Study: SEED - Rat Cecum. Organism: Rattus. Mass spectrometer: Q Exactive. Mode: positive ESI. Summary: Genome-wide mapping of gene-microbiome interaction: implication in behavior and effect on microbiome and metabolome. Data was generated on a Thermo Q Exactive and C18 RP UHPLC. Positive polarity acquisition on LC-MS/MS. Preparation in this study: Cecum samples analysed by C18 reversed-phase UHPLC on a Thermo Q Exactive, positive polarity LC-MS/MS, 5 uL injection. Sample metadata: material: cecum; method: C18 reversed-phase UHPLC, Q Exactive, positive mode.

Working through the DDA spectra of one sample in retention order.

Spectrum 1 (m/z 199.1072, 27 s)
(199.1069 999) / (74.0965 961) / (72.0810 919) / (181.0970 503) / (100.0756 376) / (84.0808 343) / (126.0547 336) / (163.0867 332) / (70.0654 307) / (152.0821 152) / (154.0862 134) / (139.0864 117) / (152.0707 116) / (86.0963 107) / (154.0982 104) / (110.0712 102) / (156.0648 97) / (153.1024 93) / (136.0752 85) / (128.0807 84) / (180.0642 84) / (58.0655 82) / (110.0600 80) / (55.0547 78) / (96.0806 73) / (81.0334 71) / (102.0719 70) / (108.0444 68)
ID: Ion formula C9H15N2O3+; adduct and structure open.
Assigned peaks: 199.1069: C9H15N2O3+ precursor; 181.0970: C9H13N2O2+ loss of H2O; 163.0867: C9H11N2O+ loss of 2 H2O; 156.0648: C7H10NO3+ loss of C2H5N; 154.0862: C8H12NO2+ loss of CH3NO; 153.1024: C8H13N2O+ loss of CH2O2; 152.0707: C8H10NO2+ loss of CH5NO; 139.0864: C7H11N2O+ loss of C2H4O2; 136.0752: C8H10NO+ loss of CH5NO2; 126.0547: C6H8NO2+ loss of C3H7NO; 110.0600: C6H8NO+ loss of C3H7NO2; 108.0444: C6H6NO+ loss of C3H9NO2; 100.0756: C5H10NO+ loss of C4H5NO2; 96.0806: C6H10N+; 86.0963: C5H12N+; 84.0808: C5H10N+; 81.0334: C5H5O+; 74.0965: C4H12N+; 72.0810: C4H10N+; 70.0654: C4H8N+; 58.0655: C3H8N+; 55.0547: C4H7+

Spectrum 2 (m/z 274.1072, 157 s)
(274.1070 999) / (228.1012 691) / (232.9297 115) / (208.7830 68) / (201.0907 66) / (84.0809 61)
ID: Ion formula probably C15H16NO4+.
Assigned peaks: 274.1070: C15H16NO4+ precursor; 228.1012: C14H14NO2+ loss of CH2O2; 201.0907: C13H13O2+ loss of C2H3NO2; 84.0809: C5H10N+

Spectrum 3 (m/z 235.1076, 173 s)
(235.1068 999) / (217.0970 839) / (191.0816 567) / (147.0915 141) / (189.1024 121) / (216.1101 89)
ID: Likely formula C12H14N2O3 ([M+H]+, ion C12H15N2O3+).
Ranked candidates for C12H14N2O3 [M+H]+: 4-(2-hydroxyethyl)-6,7-dimethyl-1H-quinoxaline-2,3-dione, Cc1cc2[nH]c(=O)c(=O)n(CCO)c2cc1C (0.12); other (0.88)
Assigned peaks: 235.1068: C12H15N2O3+ precursor; 217.0970: C12H13N2O2+ loss of H2O; 191.0816: C10H11N2O2+ loss of C2H4O; 189.1024: C11H13N2O+ loss of CH2O2; 147.0915: C9H11N2+ loss of C3H4O3

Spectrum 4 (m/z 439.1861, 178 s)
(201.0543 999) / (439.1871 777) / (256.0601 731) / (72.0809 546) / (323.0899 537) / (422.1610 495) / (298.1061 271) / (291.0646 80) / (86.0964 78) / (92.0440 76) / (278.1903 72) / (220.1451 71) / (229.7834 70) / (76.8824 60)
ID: Ion formula probably C24H27N2O6+.
Assigned peaks: 439.1871: C24H27N2O6+ precursor; 422.1610: C24H24NO6+ loss of NH3; 323.0899: C19H15O5+; 298.1061: C17H16NO4+; 291.0646: C18H11O4+; 278.1903: C20H24N+; 256.0601: C14H10NO4+; 201.0543: C12H9O3+; 86.0964: C5H12N+; 72.0809: C4H10N+

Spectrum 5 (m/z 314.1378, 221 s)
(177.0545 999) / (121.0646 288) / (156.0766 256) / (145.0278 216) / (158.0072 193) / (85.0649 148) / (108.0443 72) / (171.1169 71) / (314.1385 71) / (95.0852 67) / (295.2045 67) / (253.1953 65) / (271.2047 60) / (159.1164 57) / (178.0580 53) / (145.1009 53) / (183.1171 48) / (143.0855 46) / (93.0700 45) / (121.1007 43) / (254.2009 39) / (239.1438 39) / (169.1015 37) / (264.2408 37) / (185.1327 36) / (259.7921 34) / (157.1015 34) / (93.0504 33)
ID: Ion formula C18H20NO4+; adduct and structure open. Likely class: Phenols.
Assigned peaks: 314.1385: C18H20NO4+ precursor; 183.1171: C14H15+; 177.0545: C10H9O3+; 171.1169: C13H15+; 159.1164: C12H15+; 145.1009: C11H13+; 145.0278: C9H5O2+; 143.0855: C11H11+; 121.1007: C9H13+; 121.0646: C8H9O+; 108.0443: C6H6NO+; 95.0852: C7H11+; 93.0700: C7H9+; 85.0649: C5H9O+

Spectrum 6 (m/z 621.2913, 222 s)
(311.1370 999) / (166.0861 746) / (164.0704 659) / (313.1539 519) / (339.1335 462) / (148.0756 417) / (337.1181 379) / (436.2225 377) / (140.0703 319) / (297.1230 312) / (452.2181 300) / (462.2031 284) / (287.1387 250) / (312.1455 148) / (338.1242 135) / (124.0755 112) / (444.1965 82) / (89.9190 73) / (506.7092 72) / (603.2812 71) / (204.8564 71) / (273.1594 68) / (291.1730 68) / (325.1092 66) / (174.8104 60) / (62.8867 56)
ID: Likely formula C33H40N4O8 ([M+H]+, ion C33H41N4O8+). Likely class: Tetrapyrroles and derivatives.
Assigned peaks: 603.2812: C33H39N4O7+ loss of H2O; 452.2181: C25H30N3O5+; 444.1965: C31H26NO2+; 436.2225: C25H30N3O4+; 339.1335: C19H19N2O4+; 337.1181: C19H17N2O4+; 313.1539: C18H21N2O3+; 312.1455: C18H20N2O3+•; 311.1370: C15H21NO6+•; 297.1230: C17H17N2O3+; 287.1387: C16H19N2O3+; 273.1594: C16H21N2O2+; 166.0861: C9H12NO2+; 164.0704: C9H10NO2+; 148.0756: C9H10NO+; 140.0703: C7H10NO2+; 124.0755: C7H10NO+

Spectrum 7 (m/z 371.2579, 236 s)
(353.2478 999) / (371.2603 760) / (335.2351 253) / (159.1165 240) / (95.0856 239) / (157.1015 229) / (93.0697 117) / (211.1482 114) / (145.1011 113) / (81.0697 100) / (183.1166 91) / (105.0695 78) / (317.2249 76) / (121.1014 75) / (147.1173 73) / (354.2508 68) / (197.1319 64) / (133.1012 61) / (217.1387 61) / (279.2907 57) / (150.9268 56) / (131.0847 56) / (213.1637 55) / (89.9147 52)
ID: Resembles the [M+H-H2O]+ spectrum of Hyodeoxycholic acid (CC(CCC(=O)O)C1CCC2C3CC(O)C4CC(O)CCC4(C)C3CCC12C, m/z 375.2894); the precursor differs by -H4. That gives C24H35O3+. Treat the relationship as a lead only.
Assigned peaks: 371.2603: C24H35O3+ precursor; 353.2478: C24H33O2+ loss of H2O; 335.2351: C24H31O+ loss of 2 H2O; 317.2249: C24H29+ loss of 3 H2O; 213.1637: C16H21+; 211.1482: C16H19+; 197.1319: C15H17+; 183.1166: C14H15+; 159.1165: C12H15+; 157.1015: C12H13+; 147.1173: C11H15+; 145.1011: C11H13+; 133.1012: C10H13+; 131.0847: C10H11+; 121.1014: C9H13+; 105.0695: C8H9+; 95.0856: C7H11+; 93.0697: C7H9+; 81.0697: C6H9+

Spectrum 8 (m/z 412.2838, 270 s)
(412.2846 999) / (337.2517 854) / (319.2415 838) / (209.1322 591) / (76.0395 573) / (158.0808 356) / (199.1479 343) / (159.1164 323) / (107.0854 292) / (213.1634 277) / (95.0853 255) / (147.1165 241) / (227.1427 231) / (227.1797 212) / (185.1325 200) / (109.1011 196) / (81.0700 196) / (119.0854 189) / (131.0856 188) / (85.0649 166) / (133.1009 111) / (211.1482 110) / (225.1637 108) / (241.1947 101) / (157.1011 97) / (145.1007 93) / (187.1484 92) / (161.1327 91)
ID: Level 3: related to the [M+H-2H2O]+ ion of Glycoursodeoxycholic acid, CC(CCC(=O)NCC(=O)O)C1CCC2C3C(O)CC4CC(O)CCC4(C)C3CCC12C, with -H2 (-2.0157 Da). That gives C26H38NO3+. The link is tentative.
Assigned peaks: 412.2846: C26H38NO3+ precursor; 337.2517: C24H33O+ loss of C2H5NO2; 319.2415: C24H31+ loss of C2H7NO3; 241.1947: C18H25+; 227.1797: C17H23+; 227.1427: C16H19O+; 225.1637: C17H21+; 213.1634: C16H21+; 211.1482: C16H19+; 209.1322: C16H17+; 199.1479: C15H19+; 187.1484: C14H19+; 185.1325: C14H17+; 161.1327: C12H17+; 159.1164: C12H15+; 158.0808: C7H12NO3+; 157.1011: C12H13+; 147.1165: C11H15+; 145.1007: C11H13+; 133.1009: C10H13+; 131.0856: C10H11+; 119.0854: C9H11+; 109.1011: C8H13+; 107.0854: C8H11+; 95.0853: C7H11+; 85.0649: C5H9O+; 81.0700: C6H9+; 76.0395: C2H6NO2+
